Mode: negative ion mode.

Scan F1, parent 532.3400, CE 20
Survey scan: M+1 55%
vs (50-100%): [335.295 [C22H39O2-] 532.342 [precursor]]
s (20-50%): [131.033 [C5H7O4-] 214.047 [C5H13NO6P-]]
m (5-20%): [51.060 60.021 61.989 328.191 [C13H31NO6P-] 352.946 364.935 378.311 [C20H45NO3P-] 459.897 462.300 [C23H45NO6P-] 475.286 [C24H44O7P-]]
Assignment: Fragments are those of a lysophosphatidylethanolamine. Mass fits LPE 22:2, C27H52NO7P, as [M-H]-. Double-bond position and branching are not determined. RT = 3.7 min

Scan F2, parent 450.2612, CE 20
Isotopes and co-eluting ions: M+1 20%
vs (50-100%): [253.215 [C16H29O2-]]
m (5-20%): [59.012 [C2H3O2-] 71.012 [C3H3O2-] 157.087 [C8H13O3-] 214.048 286.889 330.283 364.270 376.293 388.331 394.300 404.326 432.282 450.259 [precursor]]
Assignment: Level 3: LPE 16:1 | C21H42NO7P | [M-H]-. Double-bond position and branching are not determined. RT = 1.9 min

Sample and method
Species named by the depositors: Mesocricetus auratus
Mass spectrometer: Agilent 6545 QTOF
Preparation in this study: Right brain hemisphere snap-frozen, lipids extracted at CEMBIO; reversed-phase UHPLC (Poroshell 120 EC-C18) with Agilent 6545 QTOF-MS, positive and negative ESI, iterative MS/MS.
Sample metadata: material: Brain; chromatography: Reversed phase; Agilent InfinityLab Poroshell 120 EC-C18 (100 x 3mm,2.7um)
Data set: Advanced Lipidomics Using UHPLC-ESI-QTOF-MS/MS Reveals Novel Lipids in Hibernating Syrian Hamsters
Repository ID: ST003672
